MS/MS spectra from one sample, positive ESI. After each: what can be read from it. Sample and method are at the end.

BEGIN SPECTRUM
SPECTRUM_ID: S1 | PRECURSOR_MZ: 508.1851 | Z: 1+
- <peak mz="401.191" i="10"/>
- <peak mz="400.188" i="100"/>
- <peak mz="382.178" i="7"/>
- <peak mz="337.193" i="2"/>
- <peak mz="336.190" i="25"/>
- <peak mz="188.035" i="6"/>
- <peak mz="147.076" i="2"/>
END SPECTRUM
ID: Not annotated. Elutes at 2.2 min.

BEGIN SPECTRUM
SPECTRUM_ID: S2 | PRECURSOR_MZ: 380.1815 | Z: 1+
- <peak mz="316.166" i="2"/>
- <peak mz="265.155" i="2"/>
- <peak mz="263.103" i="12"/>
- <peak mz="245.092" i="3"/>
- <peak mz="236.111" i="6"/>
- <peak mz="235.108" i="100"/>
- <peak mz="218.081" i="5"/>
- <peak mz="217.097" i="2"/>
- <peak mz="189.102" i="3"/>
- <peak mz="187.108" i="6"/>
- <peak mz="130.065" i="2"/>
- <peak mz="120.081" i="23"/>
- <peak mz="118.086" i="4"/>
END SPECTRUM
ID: Ion C18H26N3O6+, likely [M+H]+ of C18H25N3O6; structure open. Elutes at 2.4 min.
Peaks:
  m/z 120.081 C8H10N+
  m/z 187.108 C8H15N2O3+
  m/z 218.081 C12H12NO3+
  m/z 235.108 C12H15N2O3+
  m/z 263.103 C13H15N2O4+
Candidates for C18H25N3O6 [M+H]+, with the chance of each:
  Asp-Phe-Val, CC(C)C(NC(=O)C(Cc1ccccc1)NC(=O)C(N)CC(=O)O)C(=O)O, p=0.46
  other, p=0.54

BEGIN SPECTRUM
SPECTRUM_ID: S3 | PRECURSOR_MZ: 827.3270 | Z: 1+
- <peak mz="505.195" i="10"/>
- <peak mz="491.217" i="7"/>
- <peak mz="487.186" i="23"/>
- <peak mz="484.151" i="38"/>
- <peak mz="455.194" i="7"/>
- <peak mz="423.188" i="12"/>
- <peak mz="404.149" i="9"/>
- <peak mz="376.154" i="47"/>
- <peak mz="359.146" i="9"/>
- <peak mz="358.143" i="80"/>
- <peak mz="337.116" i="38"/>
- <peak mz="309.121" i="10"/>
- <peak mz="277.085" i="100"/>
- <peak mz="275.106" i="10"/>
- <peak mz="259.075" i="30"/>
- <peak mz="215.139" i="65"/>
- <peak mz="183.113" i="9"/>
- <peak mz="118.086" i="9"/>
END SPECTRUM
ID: No annotation. Elutes at 2.3 min.

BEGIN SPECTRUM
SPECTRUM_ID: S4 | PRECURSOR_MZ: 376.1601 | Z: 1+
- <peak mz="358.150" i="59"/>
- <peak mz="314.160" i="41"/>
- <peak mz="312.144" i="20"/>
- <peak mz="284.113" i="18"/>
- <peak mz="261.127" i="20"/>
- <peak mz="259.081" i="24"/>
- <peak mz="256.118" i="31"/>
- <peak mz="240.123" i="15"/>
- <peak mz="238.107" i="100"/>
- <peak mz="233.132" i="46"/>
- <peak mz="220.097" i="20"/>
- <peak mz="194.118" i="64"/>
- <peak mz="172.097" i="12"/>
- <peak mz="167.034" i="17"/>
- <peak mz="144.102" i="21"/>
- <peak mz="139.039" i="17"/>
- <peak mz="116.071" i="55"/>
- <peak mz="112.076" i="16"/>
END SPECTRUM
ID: Ion formula C16H26NO9+; adduct and structure open. Likely class: Carboxylic acids and derivatives. Elutes at 2.3 min.
Peaks:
  m/z 112.076 C6H10NO+
  m/z 116.071 C5H10NO2+
  m/z 139.039 C7H7O3+
  m/z 144.102 C7H14NO2+
  m/z 167.034 C8H7O4+
  m/z 172.097 C8H14NO3+
  m/z 194.118 C11H16NO2+
  m/z 238.107 C12H16NO4+
  m/z 240.123 C12H18NO4+
  m/z 256.118 C12H18NO5+
  m/z 259.081 C11H15O7+
  m/z 284.113 C13H18NO6+
  m/z 312.144 C15H22NO6+
  m/z 314.160 C15H24NO6+
  m/z 358.150 C16H24NO8+

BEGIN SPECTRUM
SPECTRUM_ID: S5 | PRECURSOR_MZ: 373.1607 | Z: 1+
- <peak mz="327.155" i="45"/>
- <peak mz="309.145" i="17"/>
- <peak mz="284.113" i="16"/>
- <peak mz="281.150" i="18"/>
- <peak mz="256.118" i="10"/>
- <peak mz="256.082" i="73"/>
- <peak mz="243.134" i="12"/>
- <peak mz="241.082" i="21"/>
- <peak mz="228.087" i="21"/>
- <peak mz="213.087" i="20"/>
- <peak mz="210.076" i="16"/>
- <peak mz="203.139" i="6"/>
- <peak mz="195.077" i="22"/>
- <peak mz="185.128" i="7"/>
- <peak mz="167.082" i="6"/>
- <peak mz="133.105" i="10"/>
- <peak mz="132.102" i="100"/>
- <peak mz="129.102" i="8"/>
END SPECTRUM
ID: Ion C16H25N2O8+, likely [M+H]+ of C16H24N2O8; structure open. Elutes at 2.3 min.
Peaks:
  m/z 129.102 C6H13N2O+
  m/z 132.102 C6H14NO2+
  m/z 167.082 C8H11N2O2+
  m/z 185.128 C9H17N2O2+
  m/z 195.077 C9H11N2O3+
  m/z 203.139 C9H19N2O3+
  m/z 210.076 C10H12NO4+
  m/z 213.087 C9H13N2O4+
  m/z 228.087 C10H14NO5+
  m/z 241.082 C10H13N2O5+
  m/z 243.134 C11H19N2O4+
  m/z 256.082 C11H14NO6+
  m/z 256.118 C12H18NO5+
  m/z 281.150 C14H21N2O4+
  m/z 284.113 C13H18NO6+
  m/z 309.145 C15H21N2O5+
  m/z 327.155 C15H23N2O6+

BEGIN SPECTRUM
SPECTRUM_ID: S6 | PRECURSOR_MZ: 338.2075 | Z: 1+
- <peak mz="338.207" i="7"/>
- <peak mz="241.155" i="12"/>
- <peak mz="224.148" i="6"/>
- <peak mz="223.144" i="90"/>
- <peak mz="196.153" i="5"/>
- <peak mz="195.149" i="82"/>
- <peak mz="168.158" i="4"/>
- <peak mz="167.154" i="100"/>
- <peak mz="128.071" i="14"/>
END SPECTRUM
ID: Ion C17H28N3O4+, likely [M+H]+ of C17H27N3O4; structure open. Likely class: Carboxylic acids and derivatives. Elutes at 2.5 min.
Peaks:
  m/z 128.071 C6H10NO2+
  m/z 167.154 C10H19N2+
  m/z 195.149 C11H19N2O+
  m/z 223.144 C12H19N2O2+
  m/z 241.155 C12H21N2O3+
  m/z 338.207 precursor

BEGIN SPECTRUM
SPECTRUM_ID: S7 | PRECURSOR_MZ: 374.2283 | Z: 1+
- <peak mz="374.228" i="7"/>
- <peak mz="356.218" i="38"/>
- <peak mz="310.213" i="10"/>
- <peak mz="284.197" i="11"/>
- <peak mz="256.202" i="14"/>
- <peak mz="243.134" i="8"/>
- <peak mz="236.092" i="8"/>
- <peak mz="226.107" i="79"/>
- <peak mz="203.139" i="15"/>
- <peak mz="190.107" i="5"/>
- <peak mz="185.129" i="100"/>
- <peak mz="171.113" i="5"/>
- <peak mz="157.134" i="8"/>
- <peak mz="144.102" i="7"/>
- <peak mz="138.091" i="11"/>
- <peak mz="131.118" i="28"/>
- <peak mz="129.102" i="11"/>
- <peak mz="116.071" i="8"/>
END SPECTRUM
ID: Ion C17H32N3O6+, likely [M+H]+ of C17H31N3O6; structure open. Elutes at 2.2 min.
Peaks:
  m/z 116.071 C5H10NO2+
  m/z 129.102 C6H13N2O+
  m/z 131.118 C6H15N2O+
  m/z 138.091 C8H12NO+
  m/z 144.102 C7H14NO2+
  m/z 157.134 C8H17N2O+
  m/z 171.113 C8H15N2O2+
  m/z 185.129 C9H17N2O2+
  m/z 190.107 C8H16NO4+
  m/z 203.139 C9H19N2O3+
  m/z 226.107 C11H16NO4+
  m/z 243.134 C11H19N2O4+
  m/z 256.202 C13H26N3O2+
  m/z 284.197 C14H26N3O3+
  m/z 310.213 C16H28N3O3+
  m/z 356.218 C17H30N3O5+
  m/z 374.228 precursor

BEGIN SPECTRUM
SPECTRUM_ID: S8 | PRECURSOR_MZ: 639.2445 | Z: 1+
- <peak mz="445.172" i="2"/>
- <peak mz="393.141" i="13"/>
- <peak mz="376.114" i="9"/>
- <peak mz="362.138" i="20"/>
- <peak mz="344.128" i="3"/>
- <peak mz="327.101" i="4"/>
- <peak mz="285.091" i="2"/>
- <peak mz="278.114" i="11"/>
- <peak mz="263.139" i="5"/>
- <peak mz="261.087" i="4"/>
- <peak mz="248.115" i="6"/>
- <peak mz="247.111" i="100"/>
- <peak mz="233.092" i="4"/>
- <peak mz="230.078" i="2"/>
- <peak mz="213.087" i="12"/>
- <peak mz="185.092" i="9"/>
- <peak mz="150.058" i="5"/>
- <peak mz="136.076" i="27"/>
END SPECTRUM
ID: Unassigned. Elutes at 2.1 min.

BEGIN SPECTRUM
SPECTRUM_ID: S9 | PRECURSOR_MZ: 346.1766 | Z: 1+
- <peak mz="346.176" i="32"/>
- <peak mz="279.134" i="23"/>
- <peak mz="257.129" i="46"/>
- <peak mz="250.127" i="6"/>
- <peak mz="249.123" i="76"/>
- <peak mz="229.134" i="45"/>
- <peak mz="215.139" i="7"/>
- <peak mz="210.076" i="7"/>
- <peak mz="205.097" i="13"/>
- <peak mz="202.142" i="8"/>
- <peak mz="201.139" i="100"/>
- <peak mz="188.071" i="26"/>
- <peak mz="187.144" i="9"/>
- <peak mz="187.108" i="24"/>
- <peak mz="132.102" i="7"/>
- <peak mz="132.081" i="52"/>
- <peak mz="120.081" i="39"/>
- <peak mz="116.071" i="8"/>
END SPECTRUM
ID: Ion formula probably C18H24N3O4+. This ion alone may not settle the call. Elutes at 2.1 min.
Peaks:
  m/z 116.071 C5H10NO2+
  m/z 120.081 C8H10N+
  m/z 132.081 C9H10N+
  m/z 132.102 C6H14NO2+
  m/z 187.108 C8H15N2O3+
  m/z 187.144 C9H19N2O2+
  m/z 188.071 C11H10NO2+
  m/z 201.139 C13H17N2+
  m/z 205.097 C11H13N2O2+
  m/z 210.076 C10H12NO4+
  m/z 215.139 C10H19N2O3+
  m/z 229.134 C14H17N2O+
  m/z 249.123 C13H17N2O3+
  m/z 257.129 C15H17N2O2+
  m/z 279.134 C14H19N2O4+
  m/z 346.176 precursor

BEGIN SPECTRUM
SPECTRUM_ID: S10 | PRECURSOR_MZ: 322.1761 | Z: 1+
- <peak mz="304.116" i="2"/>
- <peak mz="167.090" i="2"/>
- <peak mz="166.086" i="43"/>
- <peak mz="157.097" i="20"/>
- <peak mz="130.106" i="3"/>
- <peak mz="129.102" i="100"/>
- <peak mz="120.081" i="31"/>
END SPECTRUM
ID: Ion C16H24N3O4+, likely [M+H]+ of C16H23N3O4; structure open. Elutes at 2.4 min.
Peaks:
  m/z 120.081 C8H10N+
  m/z 129.102 C6H13N2O+
  m/z 157.097 C7H13N2O2+
  m/z 166.086 C9H12NO2+

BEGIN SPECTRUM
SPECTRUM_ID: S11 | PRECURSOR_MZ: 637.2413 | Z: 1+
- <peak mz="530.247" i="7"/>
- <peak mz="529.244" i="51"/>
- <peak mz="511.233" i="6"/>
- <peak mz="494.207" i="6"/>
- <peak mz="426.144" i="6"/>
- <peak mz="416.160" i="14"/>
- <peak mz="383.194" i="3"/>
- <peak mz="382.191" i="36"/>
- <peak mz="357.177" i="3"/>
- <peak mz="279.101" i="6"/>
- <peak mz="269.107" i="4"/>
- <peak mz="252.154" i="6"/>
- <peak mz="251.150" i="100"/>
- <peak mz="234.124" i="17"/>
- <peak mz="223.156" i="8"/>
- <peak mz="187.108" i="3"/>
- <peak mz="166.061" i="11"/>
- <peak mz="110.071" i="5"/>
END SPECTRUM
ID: No confident match or formula. Elutes at 2.4 min.

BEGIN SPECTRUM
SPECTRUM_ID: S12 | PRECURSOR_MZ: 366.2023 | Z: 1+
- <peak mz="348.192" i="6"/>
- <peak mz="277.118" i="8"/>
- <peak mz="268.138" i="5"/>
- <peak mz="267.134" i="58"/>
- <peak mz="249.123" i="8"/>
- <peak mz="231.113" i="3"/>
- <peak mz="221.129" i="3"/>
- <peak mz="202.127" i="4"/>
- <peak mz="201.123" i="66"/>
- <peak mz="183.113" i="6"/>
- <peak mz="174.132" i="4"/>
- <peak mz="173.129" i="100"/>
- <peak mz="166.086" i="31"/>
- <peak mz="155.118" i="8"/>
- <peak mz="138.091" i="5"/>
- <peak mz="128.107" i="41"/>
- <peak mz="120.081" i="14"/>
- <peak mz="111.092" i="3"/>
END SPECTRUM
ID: Ion C18H28N3O5+, likely [M+H]+ of C18H27N3O5; structure open. Likely class: Polypeptides. Elutes at 2.4 min.
Peaks:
  m/z 120.081 C8H10N+
  m/z 128.107 C7H14NO+
  m/z 138.091 C8H12NO+
  m/z 155.118 C8H15N2O+
  m/z 166.086 C9H12NO2+
  m/z 173.129 C8H17N2O2+
  m/z 183.113 C9H15N2O2+
  m/z 201.123 C9H17N2O3+
  m/z 249.123 C13H17N2O3+
  m/z 267.134 C13H19N2O4+
  m/z 277.118 C14H17N2O4+
  m/z 348.192 C18H26N3O4+
Candidates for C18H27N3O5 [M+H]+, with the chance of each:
  Val-Thr-Phe, CC(C)C(N)C(=O)NC(C(=O)NC(Cc1ccccc1)C(=O)O)C(C)O, p=0.44
  other, p=0.56

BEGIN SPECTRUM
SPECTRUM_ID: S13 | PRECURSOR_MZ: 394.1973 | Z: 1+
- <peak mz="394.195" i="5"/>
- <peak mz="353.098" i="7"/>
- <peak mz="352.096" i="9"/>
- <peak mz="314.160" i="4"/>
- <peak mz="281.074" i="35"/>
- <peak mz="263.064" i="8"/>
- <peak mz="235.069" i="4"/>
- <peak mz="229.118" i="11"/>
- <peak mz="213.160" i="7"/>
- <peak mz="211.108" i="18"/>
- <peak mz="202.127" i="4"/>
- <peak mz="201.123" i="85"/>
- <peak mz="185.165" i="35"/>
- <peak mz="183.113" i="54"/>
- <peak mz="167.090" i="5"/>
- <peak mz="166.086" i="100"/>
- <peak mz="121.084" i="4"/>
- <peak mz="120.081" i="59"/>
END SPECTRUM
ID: Ion C19H28N3O6+, likely [M+H]+ of C19H27N3O6; structure open. Likely class: Polypeptides. Elutes at 2.3 min.
Peaks:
  m/z 120.081 C8H10N+
  m/z 166.086 C9H12NO2+
  m/z 183.113 C9H15N2O2+
  m/z 185.165 C10H21N2O+
  m/z 201.123 C9H17N2O3+
  m/z 211.108 C10H15N2O3+
  m/z 213.160 C11H21N2O2+
  m/z 229.118 C10H17N2O4+
  m/z 394.195 precursor
Candidates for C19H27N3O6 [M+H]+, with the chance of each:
  Glu-Val-Phe, CC(C)C(NC(=O)C(N)CCC(=O)O)C(=O)NC(Cc1ccccc1)C(=O)O, p=0.10
  other, p=0.90

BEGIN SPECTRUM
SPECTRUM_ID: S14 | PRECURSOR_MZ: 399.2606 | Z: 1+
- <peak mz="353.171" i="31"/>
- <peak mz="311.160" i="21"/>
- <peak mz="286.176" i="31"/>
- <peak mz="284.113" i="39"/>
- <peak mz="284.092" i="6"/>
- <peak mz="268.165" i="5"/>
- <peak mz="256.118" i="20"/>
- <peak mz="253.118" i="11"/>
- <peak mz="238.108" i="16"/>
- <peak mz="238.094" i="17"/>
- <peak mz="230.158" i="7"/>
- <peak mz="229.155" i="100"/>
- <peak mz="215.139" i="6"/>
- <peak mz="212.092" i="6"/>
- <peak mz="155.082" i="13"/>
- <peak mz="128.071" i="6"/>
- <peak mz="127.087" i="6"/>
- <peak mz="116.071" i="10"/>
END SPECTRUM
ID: Ion C19H35N4O5+, likely [M+H]+ of C19H34N4O5; structure open. Likely class: Polypeptides. Elutes at 2.7 min.
Peaks:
  m/z 116.071 C5H10NO2+
  m/z 127.087 C6H11N2O+
  m/z 128.071 C6H10NO2+
  m/z 155.082 C7H11N2O2+
  m/z 212.092 C10H14NO4+
  m/z 215.139 C10H19N2O3+
  m/z 229.155 C11H21N2O3+
  m/z 238.108 C12H16NO4+
  m/z 253.118 C12H17N2O4+
  m/z 256.118 C12H18NO5+
  m/z 268.165 C13H22N3O3+
  m/z 286.176 C13H24N3O4+
  m/z 311.160 C15H23N2O5+
Candidates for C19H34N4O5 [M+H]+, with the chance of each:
  CC(C)CC(N)C(=O)NCC(=O)N1CCCC1C(=O)NC(CC(C)C)C(=O)O (in silico), p=0.04
  CCC(C)C(NC(=O)C1CCCN1C(=O)CNC(=O)C(N)CC(C)C)C(=O)O (in silico), p=0.03
  CCC(C)C(N)C(=O)NCC(=O)N1CCCC1C(=O)NC(CC(C)C)C(=O)O (in silico), p=0.03
  other, p=0.90

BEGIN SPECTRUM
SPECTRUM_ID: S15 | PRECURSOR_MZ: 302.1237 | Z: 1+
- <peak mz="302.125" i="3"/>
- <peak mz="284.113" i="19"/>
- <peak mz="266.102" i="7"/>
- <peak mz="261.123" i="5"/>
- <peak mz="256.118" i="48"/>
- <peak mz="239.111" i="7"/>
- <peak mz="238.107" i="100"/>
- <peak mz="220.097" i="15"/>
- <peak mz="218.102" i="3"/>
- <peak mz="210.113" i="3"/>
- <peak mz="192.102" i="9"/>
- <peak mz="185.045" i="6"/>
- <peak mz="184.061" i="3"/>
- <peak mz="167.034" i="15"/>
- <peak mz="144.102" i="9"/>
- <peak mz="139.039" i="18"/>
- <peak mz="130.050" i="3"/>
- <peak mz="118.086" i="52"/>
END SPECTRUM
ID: Ion C13H20NO7+, likely [M+H]+ of C13H19NO7; structure open. Likely class: Carboxylic acids and derivatives. Elutes at 2.3 min.
Peaks:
  m/z 118.086 C5H12NO2+
  m/z 139.039 C7H7O3+
  m/z 144.102 C7H14NO2+
  m/z 167.034 C8H7O4+
  m/z 185.045 C8H9O5+
  m/z 192.102 C11H14NO2+
  m/z 220.097 C12H14NO3+
  m/z 238.107 C12H16NO4+
  m/z 256.118 C12H18NO5+
  m/z 266.102 C13H16NO5+
  m/z 284.113 C13H18NO6+
  m/z 302.125 precursor

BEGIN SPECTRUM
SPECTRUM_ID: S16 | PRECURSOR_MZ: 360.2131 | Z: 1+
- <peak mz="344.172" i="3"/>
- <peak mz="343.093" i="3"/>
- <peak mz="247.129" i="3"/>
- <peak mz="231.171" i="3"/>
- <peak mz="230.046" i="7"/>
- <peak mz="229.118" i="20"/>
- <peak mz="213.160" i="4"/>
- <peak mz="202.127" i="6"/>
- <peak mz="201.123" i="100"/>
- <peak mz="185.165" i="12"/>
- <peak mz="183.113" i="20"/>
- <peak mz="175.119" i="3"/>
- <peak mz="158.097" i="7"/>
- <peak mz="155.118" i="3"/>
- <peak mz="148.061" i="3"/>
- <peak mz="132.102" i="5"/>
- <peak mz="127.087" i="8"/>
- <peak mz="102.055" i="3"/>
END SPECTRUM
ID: Ion C16H30N3O6+, likely [M+H]+ of C16H29N3O6; structure open. Elutes at 2.1 min.
Peaks:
  m/z 127.087 C6H11N2O+
  m/z 132.102 C6H14NO2+
  m/z 158.097 C11H12N+
  m/z 183.113 C9H15N2O2+
  m/z 185.165 C10H21N2O+
  m/z 201.123 C9H17N2O3+
  m/z 229.118 C10H17N2O4+

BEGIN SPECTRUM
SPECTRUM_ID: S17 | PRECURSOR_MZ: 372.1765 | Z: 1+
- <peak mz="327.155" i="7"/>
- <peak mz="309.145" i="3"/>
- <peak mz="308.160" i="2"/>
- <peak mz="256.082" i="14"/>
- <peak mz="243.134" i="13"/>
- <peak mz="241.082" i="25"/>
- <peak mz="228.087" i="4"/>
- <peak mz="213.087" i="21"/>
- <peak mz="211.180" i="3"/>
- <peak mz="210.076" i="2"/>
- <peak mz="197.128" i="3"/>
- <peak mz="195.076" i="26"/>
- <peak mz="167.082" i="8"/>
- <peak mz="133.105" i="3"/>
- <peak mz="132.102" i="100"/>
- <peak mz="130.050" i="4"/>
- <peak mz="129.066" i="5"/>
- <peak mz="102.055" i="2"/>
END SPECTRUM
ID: Ion C16H26N3O7+, likely [M+H]+ of C16H25N3O7; structure open. Elutes at 2.3 min.
Peaks:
  m/z 129.066 C5H9N2O2+
  m/z 132.102 C6H14NO2+
  m/z 167.082 C8H11N2O2+
  m/z 195.076 C9H11N2O3+
  m/z 213.087 C9H13N2O4+
  m/z 228.087 C10H14NO5+
  m/z 241.082 C10H13N2O5+
  m/z 243.134 C11H19N2O4+
  m/z 256.082 C11H14NO6+
  m/z 327.155 C15H23N2O6+
Candidates, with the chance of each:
  Glu-Glu-Ile, CCC(C)C(NC(=O)C(CCC(=O)O)NC(=O)C(N)CCC(=O)O)C(=O)O as [M+H-H2O]+, p=0.05
  Glu-Glu-Leu, CC(C)CC(NC(=O)C(CCC(=O)O)NC(=O)C(N)CCC(=O)O)C(=O)O as [M+H-H2O]+, p=0.04
  CCC(C)C(NC(=O)C(CCC(=O)O)NC(=O)C1CCC(=O)N1)C(=O)O as [M+H]+ (in silico), p=0.04
  other, p=0.87

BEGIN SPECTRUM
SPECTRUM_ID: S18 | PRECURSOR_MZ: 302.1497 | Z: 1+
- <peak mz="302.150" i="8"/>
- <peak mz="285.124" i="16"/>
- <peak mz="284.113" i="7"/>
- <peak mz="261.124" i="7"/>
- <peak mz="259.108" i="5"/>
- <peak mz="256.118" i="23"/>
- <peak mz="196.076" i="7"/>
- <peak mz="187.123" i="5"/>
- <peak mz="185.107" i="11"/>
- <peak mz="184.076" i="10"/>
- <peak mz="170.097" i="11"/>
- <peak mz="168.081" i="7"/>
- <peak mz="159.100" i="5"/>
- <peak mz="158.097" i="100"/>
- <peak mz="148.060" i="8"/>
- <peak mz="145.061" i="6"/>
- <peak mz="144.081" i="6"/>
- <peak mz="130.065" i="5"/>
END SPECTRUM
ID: Ion C16H20N3O3+, likely [M+H]+ of C16H19N3O3; structure open. Elutes at 2.1 min.
Peaks:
  m/z 130.065 C9H8N+
  m/z 144.081 C10H10N+
  m/z 145.061 C5H9N2O3+
  m/z 158.097 C11H12N+
  m/z 168.081 C12H10N+
  m/z 170.097 C12H12N+
  m/z 184.076 C12H10NO+
  m/z 185.107 C12H13N2+
  m/z 187.123 C12H15N2+
  m/z 196.076 C13H10NO+
  m/z 259.108 C14H15N2O3+
  m/z 261.124 C14H17N2O3+
  m/z 285.124 C16H17N2O3+
  m/z 302.150 precursor
Candidates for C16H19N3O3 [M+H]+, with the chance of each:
  CC(NC(=O)C1Cc2c([nH]c3ccccc23)C(C)N1)C(=O)O (in silico), p=0.16
  other, p=0.84

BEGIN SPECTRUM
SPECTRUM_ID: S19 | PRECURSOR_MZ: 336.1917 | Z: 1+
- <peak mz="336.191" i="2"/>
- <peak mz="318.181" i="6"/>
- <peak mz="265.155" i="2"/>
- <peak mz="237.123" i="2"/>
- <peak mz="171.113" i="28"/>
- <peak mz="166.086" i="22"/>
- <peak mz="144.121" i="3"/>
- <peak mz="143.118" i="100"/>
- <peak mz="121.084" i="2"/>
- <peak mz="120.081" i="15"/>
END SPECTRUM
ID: Ion C17H26N3O4+, likely [M+H]+ of C17H25N3O4; structure open. Elutes at 2.4 min.
Peaks:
  m/z 120.081 C8H10N+
  m/z 143.118 C7H15N2O+
  m/z 166.086 C9H12NO2+
  m/z 171.113 C8H15N2O2+
  m/z 318.181 C17H24N3O3+
  m/z 336.191 precursor
Candidates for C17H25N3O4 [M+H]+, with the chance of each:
  Gly-Leu-Phe, CC(C)CC(NC(=O)CN)C(=O)NC(Cc1ccccc1)C(=O)O, p=0.13
  Leu-Gly-Phe, CC(C)CC(N)C(=O)NCC(=O)NC(Cc1ccccc1)C(=O)O, p=0.05
  Val-Ala-Phe, CC(NC(=O)C(N)C(C)C)C(=O)NC(Cc1ccccc1)C(=O)O, p=0.04
  other, p=0.78

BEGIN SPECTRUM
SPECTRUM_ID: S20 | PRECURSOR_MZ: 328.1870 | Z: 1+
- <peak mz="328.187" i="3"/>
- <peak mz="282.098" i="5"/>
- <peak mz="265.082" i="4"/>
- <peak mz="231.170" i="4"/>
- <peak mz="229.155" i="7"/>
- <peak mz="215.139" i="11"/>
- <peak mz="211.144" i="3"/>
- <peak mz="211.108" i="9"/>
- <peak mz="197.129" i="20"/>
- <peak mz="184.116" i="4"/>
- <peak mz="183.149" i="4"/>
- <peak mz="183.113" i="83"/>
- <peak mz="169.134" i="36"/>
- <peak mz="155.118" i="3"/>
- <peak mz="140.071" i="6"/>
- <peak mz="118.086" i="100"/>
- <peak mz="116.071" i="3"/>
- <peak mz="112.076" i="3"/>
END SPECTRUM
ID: Ion C15H26N3O5+, likely [M+H]+ of C15H25N3O5; structure open. Elutes at 2.2 min.
Peaks:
  m/z 118.086 C5H12NO2+
  m/z 140.071 C7H10NO2+
  m/z 169.134 C9H17N2O+
  m/z 183.113 C9H15N2O2+
  m/z 197.129 C10H17N2O2+
  m/z 211.108 C10H15N2O3+
  m/z 215.139 C10H19N2O3+
  m/z 229.155 C11H21N2O3+
  m/z 231.170 C11H23N2O3+
  m/z 328.187 precursor

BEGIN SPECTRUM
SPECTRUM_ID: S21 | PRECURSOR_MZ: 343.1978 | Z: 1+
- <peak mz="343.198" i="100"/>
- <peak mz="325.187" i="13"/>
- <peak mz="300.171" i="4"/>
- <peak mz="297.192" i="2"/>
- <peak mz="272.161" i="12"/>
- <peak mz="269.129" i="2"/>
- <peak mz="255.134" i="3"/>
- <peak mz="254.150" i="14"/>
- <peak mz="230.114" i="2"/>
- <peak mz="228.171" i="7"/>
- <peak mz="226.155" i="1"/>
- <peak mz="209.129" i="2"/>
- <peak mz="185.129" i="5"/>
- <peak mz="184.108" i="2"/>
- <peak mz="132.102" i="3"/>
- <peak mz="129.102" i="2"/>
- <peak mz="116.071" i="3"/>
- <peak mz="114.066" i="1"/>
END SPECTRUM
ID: Ion formula probably C15H27N4O5+. Elutes at 2.2 min.
Peaks:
  m/z 114.066 C4H8N3O+
  m/z 116.071 C5H10NO2+
  m/z 129.102 C6H13N2O+
  m/z 132.102 C6H14NO2+
  m/z 184.108 C8H14N3O2+
  m/z 185.129 C9H17N2O2+
  m/z 209.129 C11H17N2O2+
  m/z 226.155 C11H20N3O2+
  m/z 228.171 C11H22N3O2+
  m/z 230.114 C9H16N3O4+
  m/z 254.150 C12H20N3O3+
  m/z 255.134 C12H19N2O4+
  m/z 272.161 C12H22N3O4+
  m/z 297.192 C14H25N4O3+
  m/z 325.187 C15H25N4O4+
  m/z 343.198 precursor

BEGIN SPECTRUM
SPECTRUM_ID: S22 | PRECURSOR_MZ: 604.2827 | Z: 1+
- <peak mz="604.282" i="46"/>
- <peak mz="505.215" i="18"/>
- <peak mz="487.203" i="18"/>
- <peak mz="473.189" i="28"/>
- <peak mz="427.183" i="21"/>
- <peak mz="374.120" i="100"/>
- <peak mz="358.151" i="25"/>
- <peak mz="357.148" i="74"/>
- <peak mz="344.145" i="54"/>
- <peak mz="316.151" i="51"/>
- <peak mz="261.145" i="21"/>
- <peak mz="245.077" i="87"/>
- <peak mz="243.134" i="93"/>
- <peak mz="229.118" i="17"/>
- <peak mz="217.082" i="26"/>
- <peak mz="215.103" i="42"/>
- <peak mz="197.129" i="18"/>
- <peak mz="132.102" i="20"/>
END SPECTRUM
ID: Ion C25H42N5O12+, likely [M+H]+ of C25H41N5O12; structure open. Likely class: Carboxylic acids and derivatives. Elutes at 2.0 min.
Peaks:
  m/z 132.102 C6H14NO2+
  m/z 197.129 C10H17N2O2+
  m/z 215.103 C9H15N2O4+
  m/z 217.082 C8H13N2O5+
  m/z 229.118 C10H17N2O4+
  m/z 243.134 C11H19N2O4+
  m/z 245.077 C9H13N2O6+
  m/z 261.145 C11H21N2O5+
  m/z 316.151 C13H22N3O6+
  m/z 344.145 C14H22N3O7+
  m/z 374.120 C14H20N3O9+
  m/z 427.183 C18H27N4O8+
  m/z 473.189 C19H29N4O10+
  m/z 487.203 C20H31N4O10+
  m/z 505.215 C20H33N4O11+
  m/z 604.282 precursor

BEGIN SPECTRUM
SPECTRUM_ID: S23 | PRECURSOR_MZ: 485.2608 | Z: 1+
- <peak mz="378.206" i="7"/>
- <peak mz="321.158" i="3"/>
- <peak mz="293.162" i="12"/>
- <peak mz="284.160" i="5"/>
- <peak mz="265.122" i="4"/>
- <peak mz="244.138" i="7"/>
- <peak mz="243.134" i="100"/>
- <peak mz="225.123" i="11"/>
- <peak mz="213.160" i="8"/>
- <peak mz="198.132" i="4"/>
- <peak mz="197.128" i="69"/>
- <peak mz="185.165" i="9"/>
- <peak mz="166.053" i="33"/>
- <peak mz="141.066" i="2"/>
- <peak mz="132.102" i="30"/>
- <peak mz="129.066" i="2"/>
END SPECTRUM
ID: Ion formula C22H37N4O8+; adduct and structure open. Elutes at 2.2 min.
Peaks:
  m/z 132.102 C6H14NO2+
  m/z 166.053 C11H6N2+•
  m/z 185.165 C10H21N2O+
  m/z 197.128 C10H17N2O2+
  m/z 213.160 C11H21N2O2+
  m/z 225.123 C11H17N2O3+
  m/z 243.134 C11H19N2O4+
  m/z 284.160 C13H22N3O4+

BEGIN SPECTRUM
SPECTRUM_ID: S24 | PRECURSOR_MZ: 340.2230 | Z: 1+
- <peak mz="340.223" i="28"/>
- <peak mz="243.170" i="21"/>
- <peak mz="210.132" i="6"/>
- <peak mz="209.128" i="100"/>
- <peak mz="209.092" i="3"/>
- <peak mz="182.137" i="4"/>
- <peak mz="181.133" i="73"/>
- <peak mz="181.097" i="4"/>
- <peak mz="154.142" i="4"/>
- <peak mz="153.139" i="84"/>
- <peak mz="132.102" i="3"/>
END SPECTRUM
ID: Ion C17H30N3O4+, likely [M+H]+ of C17H29N3O4; structure open. Elutes at 2.4 min.
Peaks:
  m/z 153.139 C9H17N2+
  m/z 181.133 C10H17N2O+
  m/z 209.128 C11H17N2O2+
  m/z 243.170 C12H23N2O3+
  m/z 340.223 precursor

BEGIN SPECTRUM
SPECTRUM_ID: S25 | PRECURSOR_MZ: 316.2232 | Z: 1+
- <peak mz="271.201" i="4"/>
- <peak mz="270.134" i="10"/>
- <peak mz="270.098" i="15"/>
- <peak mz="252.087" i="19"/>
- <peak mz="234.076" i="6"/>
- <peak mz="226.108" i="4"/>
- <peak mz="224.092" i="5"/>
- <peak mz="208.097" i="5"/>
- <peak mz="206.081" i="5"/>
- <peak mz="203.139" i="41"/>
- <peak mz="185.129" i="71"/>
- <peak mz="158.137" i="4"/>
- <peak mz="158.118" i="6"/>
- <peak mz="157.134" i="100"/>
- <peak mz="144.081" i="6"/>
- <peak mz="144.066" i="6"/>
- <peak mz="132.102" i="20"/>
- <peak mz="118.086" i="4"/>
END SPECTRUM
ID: Ion C15H30N3O4+, likely [M+H]+ of C15H29N3O4; structure open. Elutes at 2.6 min.
Peaks:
  m/z 118.086 C5H12NO2+
  m/z 132.102 C6H14NO2+
  m/z 144.066 C6H10NO3+
  m/z 144.081 C10H10N+
  m/z 157.134 C8H17N2O+
  m/z 158.118 C8H16NO2+
  m/z 185.129 C9H17N2O2+
  m/z 203.139 C9H19N2O3+
  m/z 271.201 C14H27N2O3+
Candidates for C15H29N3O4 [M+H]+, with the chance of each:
  Leu-Ala-Leu, CC(C)CC(N)C(=O)NC(C)C(=O)NC(CC(C)C)C(=O)O, p=0.06
  Ala-Ile-Ile, CCC(C)C(NC(=O)C(NC(=O)C(C)N)C(C)CC)C(=O)O, p=0.03
  Ala-Leu-Ile, CCC(C)C(NC(=O)C(CC(C)C)NC(=O)C(C)N)C(=O)O, p=0.03
  other, p=0.88

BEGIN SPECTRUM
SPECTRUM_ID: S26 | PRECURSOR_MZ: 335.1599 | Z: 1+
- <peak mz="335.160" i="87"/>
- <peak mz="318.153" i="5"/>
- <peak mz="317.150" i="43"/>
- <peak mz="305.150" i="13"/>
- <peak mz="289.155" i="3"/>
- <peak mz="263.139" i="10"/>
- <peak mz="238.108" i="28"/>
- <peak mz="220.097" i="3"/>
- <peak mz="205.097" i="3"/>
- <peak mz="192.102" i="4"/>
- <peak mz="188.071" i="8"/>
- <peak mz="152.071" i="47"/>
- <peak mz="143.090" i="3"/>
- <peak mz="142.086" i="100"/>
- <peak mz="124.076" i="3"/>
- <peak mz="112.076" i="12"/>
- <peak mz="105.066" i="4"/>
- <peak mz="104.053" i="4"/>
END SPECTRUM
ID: Ion C17H23N2O5+, likely [M+H]+ of C17H22N2O5; structure open. Likely class: Carboxylic acids and derivatives. Elutes at 2.2 min.
Peaks:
  m/z 112.076 C6H10NO+
  m/z 142.086 C7H12NO2+
  m/z 152.071 C8H10NO2+
  m/z 188.071 C11H10NO2+
  m/z 238.108 C12H16NO4+
  m/z 263.139 C14H19N2O3+
  m/z 305.150 C16H21N2O4+
  m/z 317.150 C17H21N2O4+
  m/z 335.160 precursor

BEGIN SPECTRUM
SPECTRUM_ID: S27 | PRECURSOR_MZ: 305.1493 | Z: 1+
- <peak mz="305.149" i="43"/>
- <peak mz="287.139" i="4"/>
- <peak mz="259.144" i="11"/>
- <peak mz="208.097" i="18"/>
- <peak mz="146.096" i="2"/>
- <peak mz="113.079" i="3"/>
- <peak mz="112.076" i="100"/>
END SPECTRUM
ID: Ion formula C16H21N2O4+; adduct and structure open. Likely class: Carboxylic acids and derivatives. Elutes at 2.1 min.
Peaks:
  m/z 112.076 C6H10NO+
  m/z 208.097 C11H14NO3+
  m/z 259.144 C15H19N2O2+
  m/z 287.139 C16H19N2O3+
  m/z 305.149 precursor

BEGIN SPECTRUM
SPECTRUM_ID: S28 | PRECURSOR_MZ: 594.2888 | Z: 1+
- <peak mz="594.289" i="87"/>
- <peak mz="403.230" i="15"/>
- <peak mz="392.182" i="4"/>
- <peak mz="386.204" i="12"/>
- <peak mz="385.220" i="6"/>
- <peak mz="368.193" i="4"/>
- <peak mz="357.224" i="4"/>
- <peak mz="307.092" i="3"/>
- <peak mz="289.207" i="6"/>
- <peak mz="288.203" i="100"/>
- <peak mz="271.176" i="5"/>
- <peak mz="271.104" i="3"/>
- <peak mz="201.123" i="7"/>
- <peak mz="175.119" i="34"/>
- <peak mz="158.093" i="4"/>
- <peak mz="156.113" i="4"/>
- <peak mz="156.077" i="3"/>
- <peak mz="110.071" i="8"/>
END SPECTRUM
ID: No annotation. Elutes at 2.0 min.

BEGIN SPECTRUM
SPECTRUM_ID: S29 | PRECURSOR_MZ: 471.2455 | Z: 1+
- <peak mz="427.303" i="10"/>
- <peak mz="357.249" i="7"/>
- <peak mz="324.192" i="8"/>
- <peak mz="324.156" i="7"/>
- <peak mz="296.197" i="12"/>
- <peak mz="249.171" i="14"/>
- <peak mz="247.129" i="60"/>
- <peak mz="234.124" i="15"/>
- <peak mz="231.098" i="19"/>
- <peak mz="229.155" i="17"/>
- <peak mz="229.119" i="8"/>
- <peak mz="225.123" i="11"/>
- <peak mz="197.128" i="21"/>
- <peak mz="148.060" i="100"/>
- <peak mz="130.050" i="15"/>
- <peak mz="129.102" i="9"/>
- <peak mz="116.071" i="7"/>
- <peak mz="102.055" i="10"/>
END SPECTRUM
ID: Ion C21H35N4O8+, likely [M+H]+ of C21H34N4O8; structure open. Likely class: Polypeptides. Elutes at 2.5 min.
Peaks:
  m/z 102.055 C4H8NO2+
  m/z 116.071 C5H10NO2+
  m/z 129.102 C6H13N2O+
  m/z 130.050 C5H8NO3+
  m/z 148.060 C5H10NO4+
  m/z 197.128 C10H17N2O2+
  m/z 225.123 C11H17N2O3+
  m/z 229.119 C10H17N2O4+
  m/z 229.155 C11H21N2O3+
  m/z 231.098 C9H15N2O5+
  m/z 234.124 C12H16N3O2+
  m/z 247.129 C10H19N2O5+
  m/z 249.171 C13H21N4O+
  m/z 296.197 C15H26N3O3+
  m/z 324.156 C15H22N3O5+
  m/z 324.192 C16H26N3O4+
  m/z 357.249 C17H33N4O4+

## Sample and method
Species: Streptomyces sp. BK042
Acquired on: Q Exactive
Preparation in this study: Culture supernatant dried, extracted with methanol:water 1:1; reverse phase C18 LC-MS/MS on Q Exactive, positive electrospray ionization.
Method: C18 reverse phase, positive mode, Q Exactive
Extract: methanol-water (1:1)
Medium: R2A
Strain: Streptomyces sp. BK042
Material: culture supernatant
Study: Populus trees 153 microbial isolates
